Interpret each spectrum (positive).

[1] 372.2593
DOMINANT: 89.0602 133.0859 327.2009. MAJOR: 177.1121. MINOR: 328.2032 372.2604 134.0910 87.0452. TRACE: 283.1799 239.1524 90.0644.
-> Likely formula C16H34O8 ([M+NH4]+, ion C16H38NO8+). Class: Organooxygen compounds. Confidence 0.94. Observed at 82 s.
Possible structures for C16H34O8 [M+NH4]+ (probability): CCOCCOCCOCCOCCOCCOCCOCCO 0.20; something else 0.80
Peak assignments: 89.0602 C4H9O2+; 133.0859 C6H13O3+; 177.1121 C8H17O4+ (C8H21NO4 lost); 327.2009 C14H31O8+ (C2H7N lost); 372.2604 C16H38NO8+ (precursor)

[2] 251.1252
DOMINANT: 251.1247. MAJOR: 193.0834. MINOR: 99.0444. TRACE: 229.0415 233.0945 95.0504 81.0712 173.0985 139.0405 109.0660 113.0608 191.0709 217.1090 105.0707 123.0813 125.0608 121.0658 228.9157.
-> The ion is C12H20NaO4+. Confidence 0.91. Observed at 84 s.
Peak assignments: 99.0444 C5H7O2+ (C7H13NaO2 lost); 105.0707 C8H9+ (C4H11NaO4 lost); 193.0834 C9H14NaO3+ (C3H6O lost); 251.1247 C12H20NaO4+ (precursor)

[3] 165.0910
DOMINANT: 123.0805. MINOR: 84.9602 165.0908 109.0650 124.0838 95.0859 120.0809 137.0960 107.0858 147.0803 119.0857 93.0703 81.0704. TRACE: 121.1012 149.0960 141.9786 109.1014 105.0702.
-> The ion is C10H13O2+. Confidence 1.00. Observed at 84 s.
Peak assignments: 81.0704 C6H9+ (C4H4O2 lost); 93.0703 C7H9+ (C3H4O2 lost); 95.0859 C7H11+ (C3H2O2 lost); 107.0858 C8H11+ (C2H2O2 lost); 109.0650 C7H9O+ (C3H4O lost); 119.0857 C9H11+ (CH2O2 lost); 121.1012 C9H13+ (CO2 lost); 137.0960 C9H13O+ (CO lost); 147.0803 C10H11O+ (H2O lost); 165.0908 C10H13O2+ (precursor)

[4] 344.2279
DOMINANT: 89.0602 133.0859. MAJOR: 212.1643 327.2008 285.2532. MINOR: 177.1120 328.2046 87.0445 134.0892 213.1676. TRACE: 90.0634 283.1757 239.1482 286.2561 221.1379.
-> The ion is C14H34NO8+. Class: Organooxygen compounds. Confidence 1.00. Observed at 84 s.
Peak assignments: 87.0445 C4H7O2+; 89.0602 C4H9O2+; 133.0859 C6H13O3+; 177.1120 C8H17O4+ (C6H17NO4 lost); 212.1643 C12H22NO2+ (C2H12O6 lost); 327.2008 C14H31O8+ (NH3 lost)

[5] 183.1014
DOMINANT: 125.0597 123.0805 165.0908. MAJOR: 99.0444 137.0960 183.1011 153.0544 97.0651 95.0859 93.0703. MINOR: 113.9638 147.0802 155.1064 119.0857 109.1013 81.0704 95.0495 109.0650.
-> The ion is C10H15O3+. Confidence 1.00. Observed at 85 s.
Peak assignments: 81.0704 C6H9+ (C4H6O3 lost); 93.0703 C7H9+ (C3H6O3 lost); 95.0495 C6H7O+ (C4H8O2 lost); 95.0859 C7H11+ (C3H4O3 lost); 97.0651 C6H9O+ (C4H6O2 lost); 99.0444 C5H7O2+ (C5H8O lost); 109.0650 C7H9O+ (C3H6O2 lost); 109.1013 C8H13+ (C2H2O3 lost); 119.0857 C9H11+ (CH2O2 + H2O lost); 125.0597 C7H9O2+ (C3H6O lost); 137.0960 C9H13O+ (CH2O2 lost); 147.0802 C10H11O+ (2 H2O lost); 153.0544 C8H9O3+ (C2H6 lost); 155.1064 C9H15O2+ (CO lost); 165.0908 C10H13O2+ (H2O lost); 183.1011 C10H15O3+ (precursor)

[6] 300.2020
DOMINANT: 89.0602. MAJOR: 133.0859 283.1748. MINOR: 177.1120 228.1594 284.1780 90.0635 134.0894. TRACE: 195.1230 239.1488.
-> Hexaethylene glycol, OCCOCCOCCOCCOCCOCCO; C12H26O7, [M+NH4]+. No standard was run. Class: Organooxygen compounds. Confidence 0.93. Observed at 83 s.
Possible structures for C12H26O7 [M+NH4]+ (probability): Hexaethylene glycol, OCCOCCOCCOCCOCCOCCO 0.93; something else 0.07
Peak assignments: 89.0602 C4H9O2+; 133.0859 C6H13O3+ (C6H17NO4 lost); 195.1230 C8H19O5+ (C4H11NO2 lost); 228.1594 C12H22NO3+ (H8O4 lost); 283.1748 C12H27O7+ (NH3 lost)

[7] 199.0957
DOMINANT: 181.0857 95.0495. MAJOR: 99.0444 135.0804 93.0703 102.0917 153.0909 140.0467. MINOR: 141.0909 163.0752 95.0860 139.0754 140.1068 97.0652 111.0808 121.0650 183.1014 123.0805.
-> Likely formula C10H14O4 ([M+H]+, ion C10H15O4+). Confidence 0.82. Observed at 83 s.
Peak assignments: 93.0703 C7H9+ (C3H6O4 lost); 95.0495 C6H7O+ (C4H8O3 lost); 95.0860 C7H11+ (C3H4O4 lost); 97.0652 C6H9O+ (C4H6O3 lost); 99.0444 C5H7O2+ (C5H8O2 lost); 111.0808 C7H11O+ (C3H4O3 lost); 121.0650 C8H9O+ (C2H6O3 lost); 135.0804 C9H11O+ (CH2O2 + H2O lost); 139.0754 C8H11O2+ (C2H4O2 lost); 140.0467 C7H8O3+•; 141.0909 C8H13O2+ (C2H2O2 lost); 153.0909 C9H13O2+ (CH2O2 lost); 163.0752 C10H11O2+ (2 H2O lost); 181.0857 C10H13O3+ (H2O lost)

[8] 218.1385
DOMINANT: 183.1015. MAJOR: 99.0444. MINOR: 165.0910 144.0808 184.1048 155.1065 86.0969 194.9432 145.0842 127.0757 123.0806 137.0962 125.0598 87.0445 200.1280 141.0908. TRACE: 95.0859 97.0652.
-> The ion is C10H20NO4+. Confidence 1.00. Observed at 83 s.
Peak assignments: 87.0445 C4H7O2+ (C6H13NO2 lost); 95.0859 C7H11+ (C3H9NO4 lost); 97.0652 C6H9O+ (C4H11NO3 lost); 99.0444 C5H7O2+ (C5H13NO2 lost); 125.0598 C7H9O2+ (C3H11NO2 lost); 127.0757 C7H11O2+ (C3H9NO2 lost); 137.0962 C9H13O+ (CH7NO3 lost); 141.0908 C8H13O2+ (C2H7NO2 lost); 155.1065 C9H15O2+ (CH5NO2 lost); 165.0910 C10H13O2+ (2 H2O + NH3 lost); 183.1015 C10H15O3+ (H2O + NH3 lost); 200.1280 C10H18NO3+ (H2O lost)

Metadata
Source given for the study: environmental samples
Acquired on: Q-Exactive
Preparation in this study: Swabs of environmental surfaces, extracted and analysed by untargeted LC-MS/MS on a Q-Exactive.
Material: environmental swab
Setting: human habitat
Project: MS Human Habitat Group 2
